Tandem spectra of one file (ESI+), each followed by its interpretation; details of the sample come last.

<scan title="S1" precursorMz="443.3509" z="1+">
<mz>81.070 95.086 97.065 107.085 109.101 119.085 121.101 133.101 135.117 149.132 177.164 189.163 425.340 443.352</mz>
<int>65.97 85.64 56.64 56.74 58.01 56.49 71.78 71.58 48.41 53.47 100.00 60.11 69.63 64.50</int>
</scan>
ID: Level 3: related to the [M+H]+ ion of 22-Hydoxy-2-hopen-1-one, CC(C)(O)C1CCC2(C)C1CCC1(C)C2CCC2C3(C)C(=O)C=CC(C)(C)C3CCC21C, with +O -CH2 (+1.9793 Da). (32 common, 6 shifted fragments) Formula C29H46O3, [M+H]+. The formula is firmer than the structure. RT 5.7 min.
Peak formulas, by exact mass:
  443.352 C29H47O3+ precursor
  425.340 C29H45O2+
  189.163 C14H21+
  177.164 C13H21+
  149.132 C11H17+
  135.117 C10H15+
  133.101 C10H13+
  121.101 C9H13+
  119.085 C9H11+
  109.101 C8H13+
  107.085 C8H11+
  97.065 C6H9O+
  95.086 C7H11+
  81.070 C6H9+

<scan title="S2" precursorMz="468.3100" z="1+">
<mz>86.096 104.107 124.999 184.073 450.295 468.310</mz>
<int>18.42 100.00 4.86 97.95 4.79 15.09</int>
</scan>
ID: lysophosphatidylcholine; LPC 14:0; C22H46NO7P; [M+H]+. RT 5.6 min.
Peak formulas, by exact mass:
  468.310 C22H47NO7P+ precursor
  184.073 C5H15NO4P+
  124.999 C2H6O4P+
  104.107 C5H14NO+
  86.096 C5H12N+

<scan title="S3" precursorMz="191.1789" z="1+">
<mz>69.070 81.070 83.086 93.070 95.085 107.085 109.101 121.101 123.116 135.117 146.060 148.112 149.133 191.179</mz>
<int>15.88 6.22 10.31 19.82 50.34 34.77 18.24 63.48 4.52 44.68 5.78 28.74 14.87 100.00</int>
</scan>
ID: The ion is C14H23+. Estimated probability 1.00. RT 5.6 min.
Peak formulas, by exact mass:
  191.179 C14H23+ precursor
  149.133 C11H17+
  135.117 C10H15+
  123.116 C9H15+
  121.101 C9H13+
  109.101 C8H13+
  107.085 C8H11+
  95.085 C7H11+
  93.070 C7H9+
  83.086 C6H11+
  81.070 C6H9+
  69.070 C5H9+

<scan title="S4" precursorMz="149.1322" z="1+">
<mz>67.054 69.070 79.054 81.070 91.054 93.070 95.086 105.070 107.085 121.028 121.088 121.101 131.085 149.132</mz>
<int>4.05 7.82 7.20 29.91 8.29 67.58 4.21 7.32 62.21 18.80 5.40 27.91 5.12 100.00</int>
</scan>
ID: The ion is C11H17+. Estimated probability 1.00. RT 5.4 min.
Peak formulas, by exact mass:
  149.132 C11H17+ precursor
  121.101 C9H13+
  107.085 C8H11+
  105.070 C8H9+
  95.086 C7H11+
  93.070 C7H9+
  91.054 C7H7+
  81.070 C6H9+
  79.054 C6H7+
  69.070 C5H9+
  67.054 C5H7+

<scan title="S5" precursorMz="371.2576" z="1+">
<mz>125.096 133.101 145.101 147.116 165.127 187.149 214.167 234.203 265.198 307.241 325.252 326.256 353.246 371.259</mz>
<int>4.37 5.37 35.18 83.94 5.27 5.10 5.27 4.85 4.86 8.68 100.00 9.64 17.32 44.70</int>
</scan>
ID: The ion is C24H35O3+. Estimated probability 1.00. RT 5.5 min.
Peak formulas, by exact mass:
  371.259 C24H35O3+ precursor
  353.246 C24H33O2+
  325.252 C23H33O+
  307.241 C23H31+
  187.149 C14H19+
  165.127 C11H17O+
  147.116 C11H15+
  145.101 C11H13+
  133.101 C10H13+
  125.096 C8H13O+

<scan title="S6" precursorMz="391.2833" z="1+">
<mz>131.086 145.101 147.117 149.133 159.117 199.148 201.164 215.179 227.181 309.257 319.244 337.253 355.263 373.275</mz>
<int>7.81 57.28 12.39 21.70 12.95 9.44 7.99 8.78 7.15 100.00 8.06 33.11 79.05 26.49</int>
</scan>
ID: Tentative: 12-Ketolithocholic acid (C24H38O4, [M+H]+), CC(CCC(=O)O)C1CCC2C3CCC4CC(O)CCC4(C)C3CC(=O)C12C, or a close isomer. Belongs to Steroids and steroid derivatives. RT 5.4 min.
Peak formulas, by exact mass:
  355.263 C24H35O2+
  337.253 C24H33O+
  309.257 C23H33+
  215.179 C16H23+
  201.164 C15H21+
  199.148 C15H19+
  159.117 C12H15+
  149.133 C11H17+
  147.117 C11H15+
  145.101 C11H13+
  131.086 C10H11+

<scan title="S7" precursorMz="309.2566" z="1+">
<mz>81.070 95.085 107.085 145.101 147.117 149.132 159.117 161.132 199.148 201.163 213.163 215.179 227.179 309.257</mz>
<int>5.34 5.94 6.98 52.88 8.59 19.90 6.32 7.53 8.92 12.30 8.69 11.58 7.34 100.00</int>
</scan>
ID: The ion is C23H33+. May be an in-source fragment. Estimated probability 0.97. RT 5.4 min.
Peak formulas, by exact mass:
  309.257 C23H33+ precursor
  227.179 C17H23+
  215.179 C16H23+
  213.163 C16H21+
  201.163 C15H21+
  199.148 C15H19+
  161.132 C12H17+
  159.117 C12H15+
  149.132 C11H17+
  147.117 C11H15+
  145.101 C11H13+
  107.085 C8H11+
  95.085 C7H11+
  81.070 C6H9+

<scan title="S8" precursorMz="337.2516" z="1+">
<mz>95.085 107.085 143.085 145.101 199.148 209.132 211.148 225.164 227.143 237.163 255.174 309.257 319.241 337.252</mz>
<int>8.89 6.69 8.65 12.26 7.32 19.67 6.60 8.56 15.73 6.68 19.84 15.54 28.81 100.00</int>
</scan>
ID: The ion is C24H33O+. Estimated probability 0.90. RT 5.4 min.
Peak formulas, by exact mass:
  337.252 C24H33O+ precursor
  319.241 C24H31+
  309.257 C23H33+
  255.174 C18H23O+
  237.163 C18H21+
  227.143 C16H19O+
  225.164 C17H21+
  211.148 C16H19+
  209.132 C16H17+
  199.148 C15H19+
  145.101 C11H13+
  143.085 C11H11+
  107.085 C8H11+
  95.085 C7H11+

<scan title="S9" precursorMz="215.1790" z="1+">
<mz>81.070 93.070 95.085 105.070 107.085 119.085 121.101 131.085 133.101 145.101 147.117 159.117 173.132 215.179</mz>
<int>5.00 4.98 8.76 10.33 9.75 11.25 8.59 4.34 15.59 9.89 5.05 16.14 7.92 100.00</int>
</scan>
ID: The ion is C16H23+. Estimated probability 1.00. RT 5.7 min.
Peak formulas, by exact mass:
  215.179 C16H23+ precursor
  173.132 C13H17+
  159.117 C12H15+
  147.117 C11H15+
  145.101 C11H13+
  133.101 C10H13+
  131.085 C10H11+
  121.101 C9H13+
  119.085 C9H11+
  107.085 C8H11+
  105.070 C8H9+
  95.085 C7H11+
  93.070 C7H9+
  81.070 C6H9+

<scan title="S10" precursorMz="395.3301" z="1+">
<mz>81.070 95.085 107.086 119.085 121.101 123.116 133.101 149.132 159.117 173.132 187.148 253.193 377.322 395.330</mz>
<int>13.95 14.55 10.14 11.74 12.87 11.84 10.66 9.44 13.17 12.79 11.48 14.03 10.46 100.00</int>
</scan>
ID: The ion is C28H43O+. Likely class: Steroids and steroid derivatives. Estimated probability 0.99. RT 5.5 min.
Chance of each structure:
  ergosta-5,7,22,24(28)-tetraen-3beta-ol, C=C(C=CC(C)C1CCC2C3=CC=C4CC(O)CCC4(C)C3CCC21C)C(C)C as [M+H]+ (0.07)
  CC(C=CC(C)C(C)(C)O)C1CCC2C(=CC(CO)C34CC(O)CC3C4)CCCC21C as [M+H-2H2O]+ (0.04)
  25-hydroxyvitamin D2, C=C1CCC(O)CC1=CC=C1CCCC2(C)C1CCC2C(C)C=CC(C)C(C)(C)O as [M+H-H2O]+ (0.03)
  not listed (0.86)
Peak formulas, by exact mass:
  395.330 C28H43O+ precursor
  187.148 C14H19+
  173.132 C13H17+
  159.117 C12H15+
  149.132 C11H17+
  133.101 C10H13+
  123.116 C9H15+
  121.101 C9H13+
  119.085 C9H11+
  107.086 C8H11+
  95.085 C7H11+
  81.070 C6H9+

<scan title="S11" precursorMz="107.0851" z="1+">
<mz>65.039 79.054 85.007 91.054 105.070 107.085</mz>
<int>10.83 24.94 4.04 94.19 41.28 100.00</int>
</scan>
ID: The ion is C8H11+. Estimated probability 1.00. RT 5.5 min.
Peak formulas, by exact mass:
  107.085 C8H11+ precursor
  91.054 C7H7+
  79.054 C6H7+
  65.039 C5H5+

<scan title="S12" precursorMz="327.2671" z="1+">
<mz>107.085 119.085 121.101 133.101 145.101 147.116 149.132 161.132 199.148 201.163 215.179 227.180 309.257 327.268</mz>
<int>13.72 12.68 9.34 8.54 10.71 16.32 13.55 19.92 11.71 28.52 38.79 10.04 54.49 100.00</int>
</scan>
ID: The ion is C23H35O+. Likely class: Steroids and steroid derivatives. Estimated probability 1.00. RT 5.4 min.
Chance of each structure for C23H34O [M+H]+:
  C=C1C=CCC23CCC4C(CCC5CC(O)CCC54C)C2CCC13 (0.07)
  C#CC(C)C1CCC2C3CC=C4CC(O)CCC4(C)C3CCC12C (0.06)
  CC1CC(O)CC2CCC3=C4CCC5CCCCC5C4=CCC3C12 (0.03)
  not listed (0.84)
Peak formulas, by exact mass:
  327.268 C23H35O+ precursor
  309.257 C23H33+
  227.180 C17H23+
  215.179 C16H23+
  201.163 C15H21+
  199.148 C15H19+
  161.132 C12H17+
  149.132 C11H17+
  147.116 C11H15+
  145.101 C11H13+
  133.101 C10H13+
  121.101 C9H13+
  119.085 C9H11+
  107.085 C8H11+

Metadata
Sample origin: Rattus
Acquired on: Q Exactive
Study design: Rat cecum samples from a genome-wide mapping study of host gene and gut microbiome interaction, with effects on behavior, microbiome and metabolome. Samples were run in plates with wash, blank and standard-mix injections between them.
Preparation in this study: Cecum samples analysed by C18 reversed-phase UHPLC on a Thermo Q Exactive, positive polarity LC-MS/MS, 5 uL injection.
Material: cecum
Method: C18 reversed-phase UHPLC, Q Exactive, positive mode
Project: SEED - Rat Cecum
